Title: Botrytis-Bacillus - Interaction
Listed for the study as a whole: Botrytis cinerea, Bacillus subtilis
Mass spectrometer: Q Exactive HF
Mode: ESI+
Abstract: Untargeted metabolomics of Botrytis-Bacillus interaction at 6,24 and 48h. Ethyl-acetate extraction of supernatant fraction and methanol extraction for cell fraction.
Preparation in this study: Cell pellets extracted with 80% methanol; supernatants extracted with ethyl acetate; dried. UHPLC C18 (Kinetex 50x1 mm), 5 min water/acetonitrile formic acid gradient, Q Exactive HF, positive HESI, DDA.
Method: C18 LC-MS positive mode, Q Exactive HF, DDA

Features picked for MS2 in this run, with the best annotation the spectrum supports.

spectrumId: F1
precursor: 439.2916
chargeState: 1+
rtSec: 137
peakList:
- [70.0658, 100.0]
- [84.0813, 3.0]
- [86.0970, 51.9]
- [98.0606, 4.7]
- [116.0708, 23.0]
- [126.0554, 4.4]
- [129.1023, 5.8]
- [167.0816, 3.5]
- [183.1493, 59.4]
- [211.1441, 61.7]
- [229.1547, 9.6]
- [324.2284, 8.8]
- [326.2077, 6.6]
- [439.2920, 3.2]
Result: Ion C22H39N4O5+, likely [M+H]+ of C22H38N4O5; structure open. Likely class: Polypeptides.
Possible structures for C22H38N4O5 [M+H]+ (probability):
  CC(C)CC(N)C(=O)N1CCCC1C(=O)N1CCCC1C(=O)NC(CC(C)C)C(=O)O 4%
  CCC(C)C(NC(=O)C1CCCN1C(=O)C1CCCN1C(=O)C(N)CC(C)C)C(=O)O (in silico) 4%
  CCC(C)C(N)C(=O)N1CCCC1C(=O)N1CCCC1C(=O)NC(C(=O)O)C(C)CC (in silico) 3%
  CCC(C)C(N)C(=O)N1CCCC1C(=O)N1CCCC1C(=O)NC(CC(C)C)C(=O)O (in silico) 3%
  none of these 86%
Annotated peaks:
  70.0658 = C4H8N+
  86.0970 = C5H12N+
  98.0606 = C5H8NO+
  116.0708 = C5H10NO2+
  126.0554 = C6H8NO2+
  129.1023 = C6H13N2O+
  183.1493 = C10H19N2O+
  211.1441 = C11H19N2O2+
  229.1547 = C11H21N2O3+
  324.2284 = C17H30N3O3+
  326.2077 = C16H28N3O4+
  439.2920 = C22H39N4O5+ precursor

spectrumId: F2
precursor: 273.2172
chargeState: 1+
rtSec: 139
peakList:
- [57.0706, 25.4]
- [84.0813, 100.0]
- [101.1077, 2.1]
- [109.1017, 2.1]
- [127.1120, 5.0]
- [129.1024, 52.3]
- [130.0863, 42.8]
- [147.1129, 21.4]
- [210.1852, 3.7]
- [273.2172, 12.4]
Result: [M+H]+, C14H28N2O3, C(C)CCCCCC(=O)NC(CCCCN)C(=O)O, Lys-C8:0 [level 2].
Annotated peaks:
  57.0706 = C4H9+
  84.0813 = C5H10N+
  101.1077 = C5H13N2+
  109.1017 = C8H13+
  127.1120 = C8H15O+
  129.1024 = C6H13N2O+
  130.0863 = C6H12NO2+
  147.1129 = C6H15N2O2+
  210.1852 = C13H24NO+ loss of CH5NO2
  273.2172 = C14H29N2O3+ precursor

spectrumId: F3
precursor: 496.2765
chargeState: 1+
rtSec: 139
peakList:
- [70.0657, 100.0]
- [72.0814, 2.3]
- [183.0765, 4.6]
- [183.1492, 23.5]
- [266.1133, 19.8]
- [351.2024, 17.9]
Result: Ion C23H38N5O7+, likely [M+H]+ of C23H37N5O7; structure open. Likely class: Polypeptides.
Possible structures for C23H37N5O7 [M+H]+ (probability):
  CCC(C)C(NC(=O)C1CCCN1C(=O)CNC(=O)C1CCC(=O)N1)C(=O)NC(C(=O)O)C(C)C (in silico) 8%
  CC(C)CC(NC(=O)C1CCCN1C(=O)CNC(=O)C1CCC(=O)N1)C(=O)NC(C(=O)O)C(C)C (in silico) 6%
  none of these 86%
Annotated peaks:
  70.0657 = C4H8N+
  183.0765 = C8H11N2O3+
  183.1492 = C10H19N2O+
  266.1133 = C12H16N3O4+
  351.2024 = C17H27N4O4+

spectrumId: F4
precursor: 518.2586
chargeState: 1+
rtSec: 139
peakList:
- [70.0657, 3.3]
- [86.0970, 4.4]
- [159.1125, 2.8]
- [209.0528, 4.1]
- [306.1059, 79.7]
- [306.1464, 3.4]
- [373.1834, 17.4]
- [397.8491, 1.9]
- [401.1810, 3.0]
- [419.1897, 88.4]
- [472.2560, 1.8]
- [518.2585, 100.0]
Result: Ion C23H37N5NaO7+, likely [M+Na]+ of C23H37N5O7; structure open. Likely class: Polypeptides.
Possible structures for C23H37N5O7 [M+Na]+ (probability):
  CCC(C)C(NC(=O)C1CCCN1C(=O)CNC(=O)C1CCC(=O)N1)C(=O)NC(C(=O)O)C(C)C (in silico) 15%
  CC(C)CC(NC(=O)C1CCCN1C(=O)CNC(=O)C1CCC(=O)N1)C(=O)NC(C(=O)O)C(C)C (in silico) 7%
  none of these 78%
Annotated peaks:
  86.0970 = C5H12N+
  419.1897 = C18H28N4NaO6+ loss of C5H9NO
  518.2585 = C23H37N5NaO7+ precursor

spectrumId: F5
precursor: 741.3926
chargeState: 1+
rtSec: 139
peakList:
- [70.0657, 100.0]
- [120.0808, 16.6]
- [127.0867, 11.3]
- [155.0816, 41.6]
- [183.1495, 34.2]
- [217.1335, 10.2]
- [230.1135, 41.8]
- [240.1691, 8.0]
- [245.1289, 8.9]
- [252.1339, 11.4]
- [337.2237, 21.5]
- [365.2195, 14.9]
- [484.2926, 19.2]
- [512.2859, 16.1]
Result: Ion C36H53N8O9+, likely [M+H]+ of C36H52N8O9; structure open.
Possible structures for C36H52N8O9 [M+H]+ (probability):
  CCC(C)C(NC(=O)C1CCCN1C(=O)CNC(=O)C1CCCN1C(=O)C(N)Cc1ccccc1)C(=O)N1CCCC1C(=O)NC(CC(N)=O)C(=O)O 39%
  none of these 61%
Annotated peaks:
  70.0657 = C4H8N+
  120.0808 = C8H10N+
  127.0867 = C6H11N2O+
  155.0816 = C7H11N2O2+
  183.1495 = C10H19N2O+
  217.1335 = C13H17N2O+
  230.1135 = C9H16N3O4+
  245.1289 = C14H17N2O2+
  252.1339 = C12H18N3O3+

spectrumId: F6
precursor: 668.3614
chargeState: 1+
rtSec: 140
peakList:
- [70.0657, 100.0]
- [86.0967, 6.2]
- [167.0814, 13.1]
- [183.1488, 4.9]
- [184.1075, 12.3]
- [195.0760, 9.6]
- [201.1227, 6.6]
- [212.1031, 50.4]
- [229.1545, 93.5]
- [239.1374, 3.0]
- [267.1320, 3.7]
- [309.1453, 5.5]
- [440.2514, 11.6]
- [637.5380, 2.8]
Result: Ion C30H50N7O10+, likely [M+H]+ of C30H49N7O10; structure open.
Annotated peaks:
  70.0657 = C4H8N+
  86.0967 = C5H12N+
  167.0814 = C8H11N2O2+
  183.1488 = C10H19N2O+
  184.1075 = C8H14N3O2+
  195.0760 = C9H11N2O3+
  212.1031 = C9H14N3O3+
  229.1545 = C11H21N2O3+
  309.1453 = C15H21N2O5+

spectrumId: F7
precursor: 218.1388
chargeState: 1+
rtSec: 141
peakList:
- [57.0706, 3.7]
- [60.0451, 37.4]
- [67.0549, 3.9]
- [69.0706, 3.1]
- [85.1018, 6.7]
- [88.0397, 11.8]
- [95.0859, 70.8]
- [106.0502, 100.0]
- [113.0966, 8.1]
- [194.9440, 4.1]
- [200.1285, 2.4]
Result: The ion is C10H20NO4+. Likely class: Carboxylic acids and derivatives.
Annotated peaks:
  60.0451 = C2H6NO+
  85.1018 = C6H13+
  88.0397 = C3H6NO2+
  95.0859 = C7H11+
  106.0502 = C3H8NO3+
  113.0966 = C7H13O+

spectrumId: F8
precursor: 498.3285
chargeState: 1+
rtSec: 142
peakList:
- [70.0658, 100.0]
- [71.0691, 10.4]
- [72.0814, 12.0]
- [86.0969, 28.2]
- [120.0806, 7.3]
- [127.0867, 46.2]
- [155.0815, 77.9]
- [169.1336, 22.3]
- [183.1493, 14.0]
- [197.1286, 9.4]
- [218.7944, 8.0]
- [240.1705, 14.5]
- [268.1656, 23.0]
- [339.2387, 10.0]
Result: Ion C24H44N5O6+, likely [M+H]+ of C24H43N5O6; structure open. Likely class: Polypeptides.
Annotated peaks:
  70.0658 = C4H8N+
  72.0814 = C4H10N+
  86.0969 = C5H12N+
  120.0806 = C8H10N+
  127.0867 = C6H11N2O+
  155.0815 = C7H11N2O2+
  169.1336 = C9H17N2O+
  183.1493 = C10H19N2O+
  197.1286 = C10H17N2O2+
  240.1705 = C12H22N3O2+
  268.1656 = C13H22N3O3+
  339.2387 = C17H31N4O3+

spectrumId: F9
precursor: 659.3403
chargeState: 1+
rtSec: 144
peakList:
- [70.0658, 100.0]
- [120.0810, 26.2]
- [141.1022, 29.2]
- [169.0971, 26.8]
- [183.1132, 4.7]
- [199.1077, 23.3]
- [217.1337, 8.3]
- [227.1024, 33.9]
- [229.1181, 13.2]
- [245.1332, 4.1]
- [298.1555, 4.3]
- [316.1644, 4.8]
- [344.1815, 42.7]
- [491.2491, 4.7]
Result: Ion C32H47N6O9+, likely [M+H]+ of C32H46N6O9; structure open. Likely class: Carboxylic acids and derivatives.
Possible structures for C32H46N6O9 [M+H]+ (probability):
  CC(N)C(=O)N1CCCC1C(=O)NC(Cc1ccccc1)C(=O)N1CCCC1C(=O)NC(CCC(=O)O)C(=O)NC(C(=O)O)C(C)C (in silico) 24%
  none of these 76%
Annotated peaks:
  70.0658 = C4H8N+
  120.0810 = C8H10N+
  141.1022 = C7H13N2O+
  169.0971 = C8H13N2O2+
  183.1132 = C9H15N2O2+
  199.1077 = C9H15N2O3+
  217.1337 = C13H17N2O+
  227.1024 = C10H15N2O4+
  229.1181 = C10H17N2O4+
  245.1332 = C19H17+
  298.1555 = C17H20N3O2+
  344.1815 = C15H26N3O6+

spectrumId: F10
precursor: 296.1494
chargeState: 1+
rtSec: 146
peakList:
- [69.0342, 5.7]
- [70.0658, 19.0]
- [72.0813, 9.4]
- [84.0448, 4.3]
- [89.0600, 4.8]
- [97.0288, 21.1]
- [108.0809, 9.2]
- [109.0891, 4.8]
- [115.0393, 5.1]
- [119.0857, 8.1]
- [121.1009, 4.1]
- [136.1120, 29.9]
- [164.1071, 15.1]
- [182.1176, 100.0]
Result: The ion is C15H22NO5+.
Annotated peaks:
  69.0342 = C4H5O+
  70.0658 = C4H8N+
  72.0813 = C4H10N+
  84.0448 = C4H6NO+
  89.0600 = C4H9O2+
  97.0288 = C5H5O2+
  108.0809 = C7H10N+
  115.0393 = C5H7O3+
  119.0857 = C9H11+
  121.1009 = C9H13+
  136.1120 = C9H14N+
  164.1071 = C10H14NO+
  182.1176 = C10H16NO2+

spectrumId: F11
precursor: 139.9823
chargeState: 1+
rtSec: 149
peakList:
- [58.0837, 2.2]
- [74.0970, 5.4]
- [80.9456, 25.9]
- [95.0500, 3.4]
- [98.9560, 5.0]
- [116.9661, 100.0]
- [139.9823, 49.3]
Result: No confident match or formula.

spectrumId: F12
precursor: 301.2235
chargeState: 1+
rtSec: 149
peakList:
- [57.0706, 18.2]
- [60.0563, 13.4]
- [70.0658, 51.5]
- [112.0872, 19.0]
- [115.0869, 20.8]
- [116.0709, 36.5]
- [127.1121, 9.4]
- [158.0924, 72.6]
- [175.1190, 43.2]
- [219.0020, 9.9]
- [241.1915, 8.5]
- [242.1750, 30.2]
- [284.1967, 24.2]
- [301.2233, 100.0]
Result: Ion C14H29N4O3+, likely [M+H]+ of C14H28N4O3; structure open. Likely class: Carboxylic acids and derivatives.
Possible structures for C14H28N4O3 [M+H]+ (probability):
  5-(diaminomethylideneamino)-2-(octanoylamino)pentanoic acid, CCCCCCCC(=O)NC(CCCNC(=N)N)C(=O)O (in silico) 12%
  none of these 88%
Annotated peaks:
  57.0706 = C4H9+
  70.0658 = C4H8N+
  112.0872 = C5H10N3+
  115.0869 = C5H11N2O+
  116.0709 = C5H10NO2+
  127.1121 = C8H15O+
  158.0924 = C6H12N3O2+
  175.1190 = C6H15N4O2+
  241.1915 = C13H25N2O2+ loss of CH4N2O
  242.1750 = C13H24NO3+ loss of CH5N3
  284.1967 = C14H26N3O3+ loss of NH3
  301.2233 = C14H29N4O3+ precursor

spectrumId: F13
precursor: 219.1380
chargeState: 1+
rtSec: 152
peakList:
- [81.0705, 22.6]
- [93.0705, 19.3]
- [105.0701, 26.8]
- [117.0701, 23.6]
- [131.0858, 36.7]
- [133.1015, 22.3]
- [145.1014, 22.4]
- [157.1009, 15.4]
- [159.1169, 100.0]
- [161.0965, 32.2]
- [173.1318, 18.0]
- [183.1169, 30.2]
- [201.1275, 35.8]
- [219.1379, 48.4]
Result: The ion is C14H19O2+.
Annotated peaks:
  81.0705 = C6H9+
  93.0705 = C7H9+
  105.0701 = C8H9+
  117.0701 = C9H9+
  131.0858 = C10H11+ loss of C4H8O2
  133.1015 = C10H13+ loss of C4H6O2
  145.1014 = C11H13+ loss of C3H6O2
  157.1009 = C12H13+ loss of C2H6O2
  159.1169 = C12H15+ loss of C2H4O2
  161.0965 = C11H13O+ loss of C3H6O
  183.1169 = C14H15+ loss of 2 H2O
  201.1275 = C14H17O+ loss of H2O
  219.1379 = C14H19O2+ precursor

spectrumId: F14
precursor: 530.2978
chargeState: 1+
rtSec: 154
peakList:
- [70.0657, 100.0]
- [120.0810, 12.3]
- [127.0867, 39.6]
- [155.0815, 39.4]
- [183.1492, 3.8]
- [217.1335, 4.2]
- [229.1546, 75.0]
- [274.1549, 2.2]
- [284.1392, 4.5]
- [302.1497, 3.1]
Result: Ion C27H40N5O6+, likely [M+H]+ of C27H39N5O6; structure open. Likely class: Polypeptides.
Possible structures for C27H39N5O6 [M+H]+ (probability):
  CCC(C)C(NC(=O)C1CCCN1C(=O)C(Cc1ccccc1)NC(=O)C1CCCN1C(=O)CN)C(=O)O 49%
  CC(C)CC(NC(=O)C1CCCN1C(=O)C(Cc1ccccc1)NC(=O)C1CCCN1C(=O)CN)C(=O)O 21%
  none of these 30%
Annotated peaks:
  70.0657 = C4H8N+
  120.0810 = C8H10N+
  127.0867 = C6H11N2O+
  155.0815 = C7H11N2O2+
  217.1335 = C13H17N2O+
  229.1546 = C11H21N2O3+
  284.1392 = C16H18N3O2+

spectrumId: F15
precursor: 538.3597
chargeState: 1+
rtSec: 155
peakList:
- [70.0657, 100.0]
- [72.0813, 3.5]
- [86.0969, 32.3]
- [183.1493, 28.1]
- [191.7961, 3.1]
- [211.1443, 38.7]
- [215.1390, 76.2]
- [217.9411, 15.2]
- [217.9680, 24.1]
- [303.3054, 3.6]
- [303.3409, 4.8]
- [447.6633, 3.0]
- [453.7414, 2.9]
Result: Ion C27H48N5O6+, likely [M+H]+ of C27H47N5O6; structure open. Likely class: Polypeptides.
Annotated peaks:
  70.0657 = C4H8N+
  86.0969 = C5H12N+
  183.1493 = C10H19N2O+
  211.1443 = C11H19N2O2+
  215.1390 = C10H19N2O3+

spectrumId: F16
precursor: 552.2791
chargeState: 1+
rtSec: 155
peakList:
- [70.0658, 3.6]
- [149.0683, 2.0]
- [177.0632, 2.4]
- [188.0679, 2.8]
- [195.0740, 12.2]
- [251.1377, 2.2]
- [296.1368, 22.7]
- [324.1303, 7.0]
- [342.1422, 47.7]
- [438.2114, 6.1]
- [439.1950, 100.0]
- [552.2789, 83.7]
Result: Ion C27H39N5NaO6+, likely [M+Na]+ of C27H39N5O6; structure open.
Possible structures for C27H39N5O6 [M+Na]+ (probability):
  CCC(C)C(NC(=O)C1CCCN1C(=O)C(Cc1ccccc1)NC(=O)CNC(=O)C1CCCN1)C(=O)O (in silico) 7%
  CCC(C)C(NC(=O)C1CCCN1C(=O)C(Cc1ccccc1)NC(=O)C1CCCN1C(=O)CN)C(=O)O 4%
  CC(C)CC(NC(=O)C1CCCN1C(=O)C(Cc1ccccc1)NC(=O)CNC(=O)C1CCCN1)C(=O)O (in silico) 3%
  none of these 86%
Annotated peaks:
  195.0740 = C7H12N2NaO3+
  324.1303 = C13H18N5O5+
  438.2114 = C21H29N5NaO4+
  439.1950 = C21H28N4NaO5+
  552.2789 = C27H39N5NaO6+ precursor

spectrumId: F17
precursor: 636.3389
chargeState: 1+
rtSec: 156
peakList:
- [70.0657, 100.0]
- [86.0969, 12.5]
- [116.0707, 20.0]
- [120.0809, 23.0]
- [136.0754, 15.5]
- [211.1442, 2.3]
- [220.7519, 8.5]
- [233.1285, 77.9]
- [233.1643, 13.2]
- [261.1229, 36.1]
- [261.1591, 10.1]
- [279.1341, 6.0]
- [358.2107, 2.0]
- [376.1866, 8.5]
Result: Ion C34H46N5O7+, likely [M+H]+ of C34H45N5O7; structure open.
Possible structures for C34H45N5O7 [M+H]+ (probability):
  CCC(C)C(NC(=O)C(N)Cc1ccccc1)C(=O)N1CCCC1C(=O)NC(Cc1ccc(O)cc1)C(=O)N1CCCC1C(=O)O (in silico) 7%
  CC(C)CC(NC(=O)C(N)Cc1ccccc1)C(=O)N1CCCC1C(=O)NC(Cc1ccc(O)cc1)C(=O)N1CCCC1C(=O)O (in silico) 3%
  none of these 90%
Annotated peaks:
  70.0657 = C4H8N+
  86.0969 = C5H12N+
  116.0707 = C5H10NO2+
  120.0809 = C8H10N+
  136.0754 = C8H10NO+
  233.1285 = C13H17N2O2+
  261.1591 = C13H19N5O+•
  279.1341 = C14H19N2O4+
  376.1866 = C19H26N3O5+

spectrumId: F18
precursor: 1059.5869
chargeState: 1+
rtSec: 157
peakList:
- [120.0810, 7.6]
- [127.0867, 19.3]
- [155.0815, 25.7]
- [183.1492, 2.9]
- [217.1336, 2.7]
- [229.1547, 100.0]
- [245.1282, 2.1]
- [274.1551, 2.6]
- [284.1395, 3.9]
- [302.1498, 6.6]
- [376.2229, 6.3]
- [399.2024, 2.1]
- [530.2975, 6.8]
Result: The ion is C54H79N10O12+. Likely class: Polypeptides.
Possible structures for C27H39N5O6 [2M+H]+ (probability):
  CCC(C)C(NC(=O)C1CCCN1C(=O)C(Cc1ccccc1)NC(=O)C1CCCN1C(=O)CN)C(=O)O 30%
  CC(C)CC(NC(=O)C1CCCN1C(=O)C(Cc1ccccc1)NC(=O)C1CCCN1C(=O)CN)C(=O)O 21%
  none of these 49%
Annotated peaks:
  120.0810 = C8H10N+
  127.0867 = C6H11N2O+
  155.0815 = C7H11N2O2+
  229.1547 = C11H21N2O3+
  302.1498 = C16H20N3O3+
  376.2229 = C20H30N3O4+

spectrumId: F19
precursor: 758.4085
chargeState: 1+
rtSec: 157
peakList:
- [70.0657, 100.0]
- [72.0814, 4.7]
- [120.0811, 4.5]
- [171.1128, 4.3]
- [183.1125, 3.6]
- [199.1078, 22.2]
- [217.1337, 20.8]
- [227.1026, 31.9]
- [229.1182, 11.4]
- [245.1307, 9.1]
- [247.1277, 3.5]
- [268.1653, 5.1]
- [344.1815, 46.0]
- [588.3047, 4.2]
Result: Ion C37H56N7O10+, likely [M+H]+ of C37H55N7O10; structure open. Likely class: Carboxylic acids and derivatives.
Possible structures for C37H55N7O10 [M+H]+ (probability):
  CC(NC(=O)C(N)C(C)C)C(=O)N1CCCC1C(=O)NC(Cc1ccccc1)C(=O)N1CCCC1C(=O)NC(CCC(=O)O)C(=O)NC(C(=O)O)C(C)C (in silico) 19%
  none of these 81%
Annotated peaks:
  70.0657 = C4H8N+
  72.0814 = C4H10N+
  120.0811 = C8H10N+
  171.1128 = C8H15N2O2+
  199.1078 = C9H15N2O3+
  217.1337 = C13H17N2O+
  227.1026 = C10H15N2O4+
  229.1182 = C10H17N2O4+
  268.1653 = C13H22N3O3+
  344.1815 = C15H26N3O6+
  588.3047 = C29H42N5O8+

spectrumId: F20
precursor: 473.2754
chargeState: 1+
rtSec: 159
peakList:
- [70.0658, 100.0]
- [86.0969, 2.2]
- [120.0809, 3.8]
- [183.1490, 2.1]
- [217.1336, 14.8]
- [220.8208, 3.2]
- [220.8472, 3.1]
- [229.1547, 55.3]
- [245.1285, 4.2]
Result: The ion is C25H37N4O5+. Likely class: Polypeptides.
Annotated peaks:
  70.0658 = C4H8N+
  217.1336 = C13H17N2O+
  229.1547 = C11H21N2O3+
  245.1285 = C14H17N2O2+

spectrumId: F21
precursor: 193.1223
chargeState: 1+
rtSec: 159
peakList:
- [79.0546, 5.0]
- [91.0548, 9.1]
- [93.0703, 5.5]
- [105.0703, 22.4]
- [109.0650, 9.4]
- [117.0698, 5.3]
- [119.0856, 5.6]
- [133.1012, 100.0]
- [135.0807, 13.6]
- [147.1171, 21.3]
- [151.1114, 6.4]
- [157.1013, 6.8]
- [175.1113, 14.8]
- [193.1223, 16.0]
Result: The ion is C12H17O2+.
Possible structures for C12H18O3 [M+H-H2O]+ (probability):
  Jasmonic acid, CCC=CCC1C(=O)CCC1CC(=O)O 44%
  none of these 56%
Annotated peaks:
  79.0546 = C6H7+
  91.0548 = C7H7+
  93.0703 = C7H9+
  105.0703 = C8H9+ loss of C4H8O2
  109.0650 = C7H9O+ loss of C5H8O
  117.0698 = C9H9+ loss of C3H8O2
  119.0856 = C9H11+ loss of C3H6O2
  133.1012 = C10H13+ loss of C2H4O2
  135.0807 = C9H11O+ loss of C3H6O
  147.1171 = C11H15+ loss of CH2O2
  151.1114 = C10H15O+ loss of C2H2O
  157.1013 = C12H13+ loss of 2 H2O
  175.1113 = C12H15O+ loss of H2O
  193.1223 = C12H17O2+ precursor

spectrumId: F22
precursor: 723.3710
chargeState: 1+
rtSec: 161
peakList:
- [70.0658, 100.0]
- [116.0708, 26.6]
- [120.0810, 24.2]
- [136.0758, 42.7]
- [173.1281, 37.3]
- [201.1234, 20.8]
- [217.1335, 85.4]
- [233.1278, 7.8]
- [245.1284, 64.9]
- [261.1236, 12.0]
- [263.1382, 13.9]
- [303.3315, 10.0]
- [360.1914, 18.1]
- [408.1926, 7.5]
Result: Ion C37H51N6O9+, likely [M+H]+ of C37H50N6O9; structure open.
Annotated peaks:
  70.0658 = C4H8N+
  116.0708 = C5H10NO2+
  120.0810 = C8H10N+
  136.0758 = C8H10NO+
  173.1281 = C8H17N2O2+
  201.1234 = C9H17N2O3+
  217.1335 = C13H17N2O+
  245.1284 = C14H17N2O2+
  261.1236 = C14H17N2O3+
  263.1382 = C12H17N5O2+•
  408.1926 = C23H26N3O4+

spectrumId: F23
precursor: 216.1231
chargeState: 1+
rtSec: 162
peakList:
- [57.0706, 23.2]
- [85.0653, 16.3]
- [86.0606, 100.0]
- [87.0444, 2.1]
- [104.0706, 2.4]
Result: The ion is C10H18NO4+. Likely class: Carboxylic acids and derivatives.
Annotated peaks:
  57.0706 = C4H9+
  85.0653 = C5H9O+
  86.0606 = C4H8NO+

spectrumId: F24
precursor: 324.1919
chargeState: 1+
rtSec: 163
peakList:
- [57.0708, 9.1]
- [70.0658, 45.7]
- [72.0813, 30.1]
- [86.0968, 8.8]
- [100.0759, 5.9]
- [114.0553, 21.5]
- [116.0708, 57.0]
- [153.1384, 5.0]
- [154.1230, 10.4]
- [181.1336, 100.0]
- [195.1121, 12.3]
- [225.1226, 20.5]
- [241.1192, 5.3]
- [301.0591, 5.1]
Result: Ion C16H26N3O4+, likely [M+H]+ of C16H25N3O4; structure open.
Annotated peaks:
  57.0708 = C4H9+
  70.0658 = C4H8N+
  72.0813 = C4H10N+
  86.0968 = C5H12N+
  100.0759 = C5H10NO+
  114.0553 = C5H8NO2+
  116.0708 = C5H10NO2+
  153.1384 = C9H17N2+
  154.1230 = C9H16NO+
  181.1336 = C10H17N2O+
  241.1192 = C11H17N2O4+ loss of C5H9N

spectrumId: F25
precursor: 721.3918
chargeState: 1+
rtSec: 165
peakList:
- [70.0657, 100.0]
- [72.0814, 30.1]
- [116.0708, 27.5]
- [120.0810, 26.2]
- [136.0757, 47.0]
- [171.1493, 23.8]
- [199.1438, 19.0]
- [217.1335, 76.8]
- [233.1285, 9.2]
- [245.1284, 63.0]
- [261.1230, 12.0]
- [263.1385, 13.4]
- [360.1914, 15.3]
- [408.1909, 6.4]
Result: Ion C38H53N6O8+, likely [M+H]+ of C38H52N6O8; structure open.
Annotated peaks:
  70.0657 = C4H8N+
  72.0814 = C4H10N+
  116.0708 = C5H10NO2+
  120.0810 = C8H10N+
  136.0757 = C8H10NO+
  171.1493 = C9H19N2O+
  199.1438 = C10H19N2O2+
  217.1335 = C13H17N2O+
  233.1285 = C13H17N2O2+
  245.1284 = C14H17N2O2+
  261.1230 = C14H17N2O3+

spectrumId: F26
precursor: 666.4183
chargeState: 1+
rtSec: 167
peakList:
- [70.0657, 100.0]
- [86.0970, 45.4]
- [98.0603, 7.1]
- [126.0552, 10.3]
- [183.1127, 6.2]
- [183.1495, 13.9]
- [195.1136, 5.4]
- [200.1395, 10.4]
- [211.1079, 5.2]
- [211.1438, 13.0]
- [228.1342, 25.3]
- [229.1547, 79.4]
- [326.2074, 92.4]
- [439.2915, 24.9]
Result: Ion C32H56N7O8+, likely [M+H]+ of C32H55N7O8; structure open. Likely class: Polypeptides.
Annotated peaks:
  70.0657 = C4H8N+
  86.0970 = C5H12N+
  98.0603 = C5H8NO+
  126.0552 = C6H8NO2+
  183.1127 = C9H15N2O2+
  183.1495 = C10H19N2O+
  195.1136 = C10H15N2O2+
  200.1395 = C9H18N3O2+
  211.1079 = C10H15N2O3+
  211.1438 = C11H19N2O2+
  228.1342 = C10H18N3O3+
  229.1547 = C11H21N2O3+
  326.2074 = C16H28N3O4+
  439.2915 = C22H39N4O5+

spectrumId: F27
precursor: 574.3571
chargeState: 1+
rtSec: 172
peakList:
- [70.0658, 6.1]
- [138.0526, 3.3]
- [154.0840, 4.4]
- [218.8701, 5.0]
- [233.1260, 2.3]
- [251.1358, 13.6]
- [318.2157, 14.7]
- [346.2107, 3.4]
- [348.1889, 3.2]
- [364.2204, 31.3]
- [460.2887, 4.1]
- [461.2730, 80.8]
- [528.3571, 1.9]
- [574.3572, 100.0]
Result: Ion C28H49N5NaO6+, likely [M+Na]+ of C28H49N5O6; structure open.
Possible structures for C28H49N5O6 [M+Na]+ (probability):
  CCC(C)C(N)C(=O)N1CCCC1C(=O)NC(C(=O)N1CCCC1C(=O)NC(C(=O)O)C(C)CC)C(C)CC (in silico) 14%
  CC(C)CC(N)C(=O)N1CCCC1C(=O)NC(CC(C)C)C(=O)N1CCCC1C(=O)NC(CC(C)C)C(=O)O 7%
  none of these 79%
Annotated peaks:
  70.0658 = C4H8N+
  138.0526 = C5H9NNaO2+
  154.0840 = C6H13NNaO2+
  251.1358 = C8H19N4O5+
  318.2157 = C16H29N3NaO2+
  346.2107 = C17H29N3NaO3+
  460.2887 = C22H39N5NaO4+
  461.2730 = C22H38N4NaO5+
  574.3572 = C28H49N5NaO6+ precursor

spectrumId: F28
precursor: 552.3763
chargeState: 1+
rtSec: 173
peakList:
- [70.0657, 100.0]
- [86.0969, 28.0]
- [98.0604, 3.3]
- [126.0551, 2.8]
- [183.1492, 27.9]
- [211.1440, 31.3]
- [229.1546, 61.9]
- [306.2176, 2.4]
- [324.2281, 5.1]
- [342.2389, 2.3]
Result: Ion C28H50N5O6+, likely [M+H]+ of C28H49N5O6; structure open. Likely class: Carboxylic acids and derivatives.
Possible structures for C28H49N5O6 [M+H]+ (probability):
  CC(C)CC(N)C(=O)N1CCCC1C(=O)NC(CC(C)C)C(=O)N1CCCC1C(=O)NC(CC(C)C)C(=O)O 22%
  CCC(C)C(N)C(=O)N1CCCC1C(=O)NC(C(=O)N1CCCC1C(=O)NC(C(=O)O)C(C)CC)C(C)CC (in silico) 14%
  none of these 64%
Annotated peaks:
  70.0657 = C4H8N+
  86.0969 = C5H12N+
  183.1492 = C10H19N2O+
  211.1440 = C11H19N2O2+
  229.1546 = C11H21N2O3+
  324.2281 = C17H30N3O3+

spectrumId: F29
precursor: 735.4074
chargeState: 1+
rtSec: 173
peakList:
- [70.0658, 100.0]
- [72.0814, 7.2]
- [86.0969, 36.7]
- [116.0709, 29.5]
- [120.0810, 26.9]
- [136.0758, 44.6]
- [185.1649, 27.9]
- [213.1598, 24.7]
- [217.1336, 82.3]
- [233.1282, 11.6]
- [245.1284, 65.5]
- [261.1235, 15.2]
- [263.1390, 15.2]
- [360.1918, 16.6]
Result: Ion C39H55N6O8+, likely [M+H]+ of C39H54N6O8; structure open. Likely class: Polypeptides.
Possible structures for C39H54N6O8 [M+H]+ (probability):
  CC(C)CC(N)C(=O)NC(C(=O)NC(Cc1ccc(O)cc1)C(=O)N1CCCC1C(=O)NC(Cc1ccccc1)C(=O)N1CCCC1C(=O)O)C(C)C 51%
  none of these 49%
Annotated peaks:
  70.0658 = C4H8N+
  72.0814 = C4H10N+
  86.0969 = C5H12N+
  116.0709 = C5H10NO2+
  120.0810 = C8H10N+
  136.0758 = C8H10NO+
  185.1649 = C10H21N2O+
  213.1598 = C11H21N2O2+
  217.1336 = C13H17N2O+
  233.1282 = C13H17N2O2+
  245.1284 = C14H17N2O2+
  261.1235 = C14H17N2O3+
  263.1390 = C14H19N2O3+
  360.1918 = C19H26N3O4+

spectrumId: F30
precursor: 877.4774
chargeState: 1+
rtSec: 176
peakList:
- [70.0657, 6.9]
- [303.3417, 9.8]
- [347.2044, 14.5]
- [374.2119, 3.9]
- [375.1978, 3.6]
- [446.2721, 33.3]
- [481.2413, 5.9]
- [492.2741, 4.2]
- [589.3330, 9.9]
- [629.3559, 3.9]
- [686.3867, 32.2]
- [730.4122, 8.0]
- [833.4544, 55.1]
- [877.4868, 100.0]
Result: Unassigned.

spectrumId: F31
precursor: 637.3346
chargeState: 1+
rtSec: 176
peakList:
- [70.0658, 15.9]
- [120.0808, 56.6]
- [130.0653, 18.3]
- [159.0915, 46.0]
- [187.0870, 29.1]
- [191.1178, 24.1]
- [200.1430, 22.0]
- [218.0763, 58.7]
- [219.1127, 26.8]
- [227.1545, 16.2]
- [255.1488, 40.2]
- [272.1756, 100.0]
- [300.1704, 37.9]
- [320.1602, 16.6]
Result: Ion C33H45N6O7+, likely [M+H]+ of C33H44N6O7; structure open. Likely class: Polypeptides.
Annotated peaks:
  70.0658 = C4H8N+
  120.0808 = C8H10N+
  130.0653 = C9H8N+
  159.0915 = C10H11N2+
  187.0870 = C11H11N2O+
  191.1178 = C11H15N2O+
  200.1430 = C14H18N+
  219.1127 = C12H15N2O2+
  227.1545 = C15H19N2+
  255.1488 = C16H19N2O+
  272.1756 = C16H22N3O+
  300.1704 = C17H22N3O2+
  320.1602 = C16H22N3O4+

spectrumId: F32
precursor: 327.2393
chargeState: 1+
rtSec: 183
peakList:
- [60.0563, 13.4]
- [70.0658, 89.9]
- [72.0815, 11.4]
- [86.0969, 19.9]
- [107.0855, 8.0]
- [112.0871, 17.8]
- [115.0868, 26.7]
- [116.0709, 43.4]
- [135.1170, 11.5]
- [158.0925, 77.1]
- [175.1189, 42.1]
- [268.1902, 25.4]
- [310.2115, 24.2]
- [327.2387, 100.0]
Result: Ion C16H31N4O3+, likely [M+H]+ of C16H30N4O3; structure open. Likely class: Carboxylic acids and derivatives.
Annotated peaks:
  70.0658 = C4H8N+
  72.0815 = C4H10N+
  86.0969 = C5H12N+
  107.0855 = C8H11+
  112.0871 = C5H10N3+
  115.0868 = C5H11N2O+
  116.0709 = C5H10NO2+
  135.1170 = C10H15+
  158.0925 = C6H12N3O2+
  175.1189 = C6H15N4O2+
  268.1902 = C13H24N4O2+•
  327.2387 = C16H31N4O3+ precursor

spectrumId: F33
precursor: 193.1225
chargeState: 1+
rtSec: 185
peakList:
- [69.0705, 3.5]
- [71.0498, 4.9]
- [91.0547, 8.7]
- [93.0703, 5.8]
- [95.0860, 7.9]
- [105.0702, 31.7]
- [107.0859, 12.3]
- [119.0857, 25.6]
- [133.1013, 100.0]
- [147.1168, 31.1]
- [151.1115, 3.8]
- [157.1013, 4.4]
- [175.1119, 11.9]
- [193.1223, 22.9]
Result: The ion is C12H17O2+.
Annotated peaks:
  71.0498 = C4H7O+
  91.0547 = C7H7+
  93.0703 = C7H9+
  95.0860 = C7H11+ loss of C5H6O2
  105.0702 = C8H9+ loss of C4H8O2
  107.0859 = C8H11+ loss of C4H6O2
  119.0857 = C9H11+ loss of C3H6O2
  133.1013 = C10H13+ loss of C2H4O2
  147.1168 = C11H15+ loss of CH2O2
  157.1013 = C12H13+ loss of 2 H2O
  175.1119 = C12H15O+ loss of H2O
  193.1223 = C12H17O2+ precursor
